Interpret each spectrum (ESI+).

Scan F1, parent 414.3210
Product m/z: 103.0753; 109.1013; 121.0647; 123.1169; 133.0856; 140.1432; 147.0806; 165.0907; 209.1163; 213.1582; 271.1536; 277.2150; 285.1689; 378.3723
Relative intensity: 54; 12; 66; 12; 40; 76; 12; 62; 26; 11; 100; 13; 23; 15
Ion formula C23H44NO5+; adduct and structure open. Estimated probability 1.00. RT = 18.2 min.
Peaks: 285.1689 = C15H25O5+; 271.1536 = C14H23O5+; 209.1163 = C12H17O3+; 165.0907 = C10H13O2+; 147.0806 = C10H11O+; 123.1169 = C9H15+; 121.0647 = C8H9O+; 109.1013 = C8H13+; 103.0753 = C5H11O2+

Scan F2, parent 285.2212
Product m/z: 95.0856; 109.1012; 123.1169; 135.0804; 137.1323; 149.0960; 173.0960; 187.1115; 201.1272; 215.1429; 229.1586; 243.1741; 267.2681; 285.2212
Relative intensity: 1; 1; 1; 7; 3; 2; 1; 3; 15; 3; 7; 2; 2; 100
Ion formula C20H29O+; adduct and structure open. Estimated probability 1.00. RT = 21.8 min.
Peaks: 285.2212 = C20H29O+ (precursor); 243.1741 = C17H23O+ loss of C3H6; 229.1586 = C16H21O+ loss of C4H8; 215.1429 = C15H19O+ loss of C5H10; 201.1272 = C14H17O+ loss of C6H12; 187.1115 = C13H15O+ loss of C7H14; 173.0960 = C12H13O+; 149.0960 = C10H13O+; 137.1323 = C10H17+; 135.0804 = C9H11O+; 123.1169 = C9H15+; 109.1012 = C8H13+; 95.0856 = C7H11+

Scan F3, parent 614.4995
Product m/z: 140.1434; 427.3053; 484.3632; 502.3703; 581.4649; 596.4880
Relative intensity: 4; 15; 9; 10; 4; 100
Level 4: C35H67NO7 | [M+H]+. RT = 23.7 min.
Peaks: 596.4880 = C35H66NO6+ loss of H2O; 484.3632 = C27H50NO6+; 427.3053 = C24H43O6+; 140.1434 = C9H18N+

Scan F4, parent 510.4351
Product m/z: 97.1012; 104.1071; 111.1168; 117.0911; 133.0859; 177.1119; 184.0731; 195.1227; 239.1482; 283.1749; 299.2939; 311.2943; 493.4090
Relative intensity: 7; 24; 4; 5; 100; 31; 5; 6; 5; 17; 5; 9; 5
Ion formula C27H60NO7+; adduct and structure open. Estimated probability 1.00. RT = 26.8 min.
Peaks: 493.4090 = C27H57O7+ loss of NH3; 283.1749 = C12H27O7+; 239.1482 = C10H23O6+; 195.1227 = C8H19O5+; 117.0911 = C6H13O2+; 111.1168 = C8H15+; 97.1012 = C7H13+

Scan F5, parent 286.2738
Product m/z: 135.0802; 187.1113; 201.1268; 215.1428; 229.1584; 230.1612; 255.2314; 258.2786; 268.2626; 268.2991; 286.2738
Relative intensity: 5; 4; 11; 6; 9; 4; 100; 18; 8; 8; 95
C17H36NO2+; most likely C17H35NO2 as [M+H]+. No structure assigned. Estimated probability 0.99. RT = 21.6 min.
Structure candidates for C17H35NO2 [M+H]+, most likely first: N-(2-hydroxyethyl)-N-methyltetradecanamide, CCCCCCCCCCCCCC(=O)N(C)CCO 0.32; 2-(methylamino)ethyl tetradecanoate, CCCCCCCCCCCCCC(=O)OCCNC 0.05; 2-aminoethyl pentadecanoate, CCCCCCCCCCCCCCC(=O)OCCN 0.03; not listed 0.60
Peaks: 286.2738 = C17H36NO2+ (precursor); 268.2626 = C17H34NO+ loss of H2O; 258.2786 = C16H36NO+ loss of CO; 255.2314 = C16H31O2+ loss of CH5N

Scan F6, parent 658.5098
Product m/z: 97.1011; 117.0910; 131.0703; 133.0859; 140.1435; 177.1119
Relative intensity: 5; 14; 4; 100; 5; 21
C33H72NO11+; most likely C33H68O11 as [M+NH4]+. No structure assigned. Estimated probability 0.96. RT = 20.8 min.
Structure candidates for C33H68O11 [M+NH4]+, most likely first: CC(C)CCCCCCCCCCOCCOCCOCCOCCOCCOCCOCCOCCOCCOCCO 0.24; C13-Alcohol-10-ethoxylate, CCCCCCCCCCCCCOCCOCCOCCOCCOCCOCCOCCOCCOCCOCCO 0.20; not listed 0.56
Peaks: 177.1119 = C8H17O4+; 133.0859 = C6H13O3+; 131.0703 = C6H11O3+; 117.0910 = C6H13O2+; 97.1011 = C7H13+

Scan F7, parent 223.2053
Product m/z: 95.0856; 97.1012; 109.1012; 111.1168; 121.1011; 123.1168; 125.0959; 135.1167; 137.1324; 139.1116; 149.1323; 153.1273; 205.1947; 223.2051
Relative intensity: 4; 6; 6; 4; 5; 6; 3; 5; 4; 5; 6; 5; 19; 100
Ion formula C15H27O+; adduct and structure open. Estimated probability 1.00. RT = 18.2 min.
Peaks: 223.2051 = C15H27O+ (precursor); 205.1947 = C15H25+ loss of H2O; 153.1273 = C10H17O+ loss of C5H10; 149.1323 = C11H17+ loss of C4H10O; 139.1116 = C9H15O+ loss of C6H12; 137.1324 = C10H17+ loss of C5H10O; 135.1167 = C10H15+ loss of C5H12O; 125.0959 = C8H13O+ loss of C7H14; 123.1168 = C9H15+; 121.1011 = C9H13+; 111.1168 = C8H15+; 109.1012 = C8H13+; 97.1012 = C7H13+; 95.0856 = C7H11+

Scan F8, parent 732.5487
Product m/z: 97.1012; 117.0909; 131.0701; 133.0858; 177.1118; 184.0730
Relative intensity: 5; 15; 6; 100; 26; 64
Lipid: PC 32:1 (C40H78NO8P, [M+H]+). Sum composition; the individual chains are not resolved. RT = 17.9 min.
Peaks: 184.0730 = C5H15NO4P+; 131.0701 = C6H11O3+; 117.0909 = C6H13O2+; 97.1012 = C7H13+

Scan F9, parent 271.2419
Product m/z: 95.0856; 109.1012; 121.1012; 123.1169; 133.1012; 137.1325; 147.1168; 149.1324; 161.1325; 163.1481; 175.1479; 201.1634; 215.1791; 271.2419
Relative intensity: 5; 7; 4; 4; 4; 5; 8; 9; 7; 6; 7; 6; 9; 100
Ion formula C20H31+; adduct and structure open. Estimated probability 1.00. RT = 19.8 min.
Peaks: 271.2419 = C20H31+ (precursor); 215.1791 = C16H23+ loss of C4H8; 201.1634 = C15H21+ loss of C5H10; 175.1479 = C13H19+ loss of C7H12; 163.1481 = C12H19+; 161.1325 = C12H17+; 149.1324 = C11H17+; 147.1168 = C11H15+; 137.1325 = C10H17+; 133.1012 = C10H13+; 123.1169 = C9H15+; 121.1012 = C9H13+; 109.1012 = C8H13+; 95.0856 = C7H11+

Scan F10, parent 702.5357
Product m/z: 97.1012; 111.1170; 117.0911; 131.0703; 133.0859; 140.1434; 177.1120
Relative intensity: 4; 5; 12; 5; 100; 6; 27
C35H76NO12+; most likely C35H72O12 as [M+NH4]+. No structure assigned. Estimated probability 0.97. RT = 20.6 min.
Structure candidates for C35H72O12 [M+NH4]+, most likely first: CCCCCCCCCCCCCOCCOCCOCCOCCOCCOCCOCCOCCOCCOCCOCCO 0.26; CC(C)CCCCCCCCCCOCCOCCOCCOCCOCCOCCOCCOCCOCCOCCOCCO 0.11; not listed 0.63
Peaks: 177.1120 = C8H17O4+; 133.0859 = C6H13O3+; 131.0703 = C6H11O3+; 117.0911 = C6H13O2+; 111.1170 = C8H15+; 97.1012 = C7H13+

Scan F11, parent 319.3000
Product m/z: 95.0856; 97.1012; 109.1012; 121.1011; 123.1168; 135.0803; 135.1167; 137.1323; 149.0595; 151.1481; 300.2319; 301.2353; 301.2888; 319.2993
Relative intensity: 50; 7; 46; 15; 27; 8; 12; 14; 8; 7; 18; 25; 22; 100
Ion formula C22H39O+; adduct and structure open. Estimated probability 1.00. RT = 21.5 min.
Peaks: 319.2993 = C22H39O+ (precursor); 301.2888 = C22H37+ loss of H2O; 151.1481 = C11H19+; 137.1323 = C10H17+; 135.1167 = C10H15+; 135.0803 = C9H11O+; 123.1168 = C9H15+; 121.1011 = C9H13+; 109.1012 = C8H13+; 97.1012 = C7H13+; 95.0856 = C7H11+

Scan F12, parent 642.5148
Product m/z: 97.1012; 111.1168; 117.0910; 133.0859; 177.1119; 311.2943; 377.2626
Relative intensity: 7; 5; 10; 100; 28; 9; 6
C33H72NO10+; most likely C33H68O10 as [M+NH4]+. No structure assigned. Estimated probability 0.98. RT = 25.4 min.
Structure candidates for C33H68O10 [M+NH4]+, most likely first: CCCCCCCCCCCCCCCOCCOCCOCCOCCOCCOCCOCCOCCOCCO 0.30; CCCCCCCCC(C)CCCCCOCCOCCOCCOCCOCCOCCOCCOCCOCCO (in silico) 0.03; not listed 0.67
Peaks: 311.2943 = C20H39O2+; 177.1119 = C8H17O4+; 133.0859 = C6H13O3+; 117.0910 = C6H13O2+; 111.1168 = C8H15+; 97.1012 = C7H13+

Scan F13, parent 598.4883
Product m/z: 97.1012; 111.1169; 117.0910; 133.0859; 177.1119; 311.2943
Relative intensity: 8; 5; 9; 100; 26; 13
C31H68NO9+; most likely C31H64O9 as [M+NH4]+. No structure assigned. Estimated probability 0.95. RT = 25.9 min.
Structure candidates for C31H64O9 [M+NH4]+, most likely first: CCCCCCCCCCCCCCCOCCOCCOCCOCCOCCOCCOCCOCCO 0.48; CC(C)CCCC(C)CCCC(C)CCOCCOCCOCCOCCOCCOCCOCCOCCO 0.07; not listed 0.45
Peaks: 311.2943 = C20H39O2+; 117.0910 = C6H13O2+; 111.1169 = C8H15+; 97.1012 = C7H13+

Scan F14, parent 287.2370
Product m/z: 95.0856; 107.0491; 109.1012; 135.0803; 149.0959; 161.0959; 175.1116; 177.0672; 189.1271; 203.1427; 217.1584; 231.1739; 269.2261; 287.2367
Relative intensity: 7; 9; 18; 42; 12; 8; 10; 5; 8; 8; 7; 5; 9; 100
C20H31O+; most likely C20H30O as [M+H]+. No structure assigned. Estimated probability 0.83. RT = 23.6 min.
Peaks: 287.2367 = C20H31O+ (precursor); 269.2261 = C20H29+ loss of H2O; 231.1739 = C16H23O+ loss of C4H8; 217.1584 = C15H21O+ loss of C5H10; 203.1427 = C14H19O+ loss of C6H12; 189.1271 = C13H17O+ loss of C7H14; 175.1116 = C12H15O+; 161.0959 = C11H13O+; 149.0959 = C10H13O+; 135.0803 = C9H11O+; 109.1012 = C8H13+; 107.0491 = C7H7O+; 95.0856 = C7H11+

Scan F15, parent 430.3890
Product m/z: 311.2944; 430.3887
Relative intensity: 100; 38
Ion formula C25H52NO4+; adduct and structure open. Estimated probability 0.92. RT = 26.5 min.
Peaks: 430.3887 = C25H52NO4+ (precursor); 311.2944 = C20H39O2+

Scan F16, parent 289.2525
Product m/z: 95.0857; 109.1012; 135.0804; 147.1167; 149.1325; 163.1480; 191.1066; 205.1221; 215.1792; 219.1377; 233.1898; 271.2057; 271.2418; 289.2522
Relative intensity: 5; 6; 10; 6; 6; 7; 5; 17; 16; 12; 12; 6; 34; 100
Ion formula C20H33O+; adduct and structure open. Estimated probability 1.00. RT = 19.7 min.
Peaks: 289.2522 = C20H33O+ (precursor); 271.2418 = C20H31+ loss of H2O; 233.1898 = C16H25O+ loss of C4H8; 215.1792 = C16H23+ loss of C4H10O; 163.1480 = C12H19+; 149.1325 = C11H17+; 147.1167 = C11H15+; 135.0804 = C9H11O+; 109.1012 = C8H13+; 95.0857 = C7H11+

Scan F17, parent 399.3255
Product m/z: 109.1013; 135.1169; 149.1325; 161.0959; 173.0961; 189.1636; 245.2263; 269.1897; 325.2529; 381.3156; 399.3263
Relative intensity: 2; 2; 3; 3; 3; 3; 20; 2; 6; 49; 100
Ion formula C27H43O2+; adduct and structure open. Class: Steroids and steroid derivatives. Estimated probability 1.00. RT = 22.0 min.
Structure candidates, most likely first: CC(CCCC(C)(C)O)C1CCC2C3CC=C4CC(=O)C=CC4(C)C3CCC12C as [M+H]+ 0.29; CC(C)C(O)CCC(C)C1CCC2C3C=CC4=CC(=O)CCC4(C)C3CCC12C as [M+H]+ 0.11; 9,10-seco-5,7,10(19),22-cholestatetraene-1,3-diol, C=C1C(=CC=C2CCCC3(C)C2CCC3C(C)C=CCC(C)C)CC(O)CC1O as [M+H]+ 0.06; C=C(C)CCCC(C)C1CCC2C3C(O)CC4=CC(=O)CCC4(C)C3CCC12C as [M+H]+ 0.03; 7alpha,24-dihydroxycholest-4-en-3-one, CC(C)C(O)CCC(C)C1CCC2C3C(O)CC4=CC(=O)CCC4(C)C3CCC12C as [M+H-H2O]+ 0.03; not listed 0.48
Peaks: 399.3263 = C27H43O2+ (precursor); 381.3156 = C27H41O+ loss of H2O; 325.2529 = C23H33O+ loss of C4H10O; 269.1897 = C19H25O+; 245.2263 = C18H29+; 189.1636 = C14H21+; 173.0961 = C12H13O+; 161.0959 = C11H13O+; 149.1325 = C11H17+; 135.1169 = C10H15+; 109.1013 = C8H13+

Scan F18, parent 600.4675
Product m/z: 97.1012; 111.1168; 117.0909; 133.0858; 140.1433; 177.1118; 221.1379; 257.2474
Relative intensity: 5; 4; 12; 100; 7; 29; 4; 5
Ion formula C30H66NO10+; adduct and structure open. Estimated probability 1.00. RT = 18.7 min.
Peaks: 257.2474 = C16H33O2+; 221.1379 = C10H21O5+; 177.1118 = C8H17O4+; 133.0858 = C6H13O3+; 117.0909 = C6H13O2+; 111.1168 = C8H15+; 97.1012 = C7H13+

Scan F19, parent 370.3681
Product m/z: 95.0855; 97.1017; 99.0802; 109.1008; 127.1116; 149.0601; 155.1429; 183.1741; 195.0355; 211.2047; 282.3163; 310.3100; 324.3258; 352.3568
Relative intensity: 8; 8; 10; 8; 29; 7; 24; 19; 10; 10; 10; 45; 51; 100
Tentative composition C23H48NO2+. Estimated probability 0.68. RT = 24.7 min.
Peaks: 352.3568 = C23H46NO+ loss of H2O; 324.3258 = C21H42NO+ loss of C2H6O; 310.3100 = C20H40NO+ loss of C3H8O; 282.3163 = C19H40N+ loss of C4H8O2; 211.2047 = C14H27O+; 183.1741 = C12H23O+; 155.1429 = C10H19O+; 127.1116 = C8H15O+; 109.1008 = C8H13+; 99.0802 = C6H11O+; 97.1017 = C7H13+; 95.0855 = C7H11+

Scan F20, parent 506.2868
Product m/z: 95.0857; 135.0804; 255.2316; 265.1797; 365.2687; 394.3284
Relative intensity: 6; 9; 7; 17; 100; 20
Ion formula C24H45NO8P+; adduct and structure open. Estimated probability 0.98. RT = 18.5 min.
Peaks: 365.2687 = C22H37O4+; 265.1797 = C16H25O3+; 255.2316 = C16H31O2+; 135.0804 = C9H11O+; 95.0857 = C7H11+

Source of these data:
Organism or sample type: Homo sapiens
Mass spectrometer: LTQ Orbitrap Velos
Method: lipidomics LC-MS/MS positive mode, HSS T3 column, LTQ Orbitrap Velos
Material: primary human airway epithelial cells
Time: 12 h
Treatment: mock infection
Dataset: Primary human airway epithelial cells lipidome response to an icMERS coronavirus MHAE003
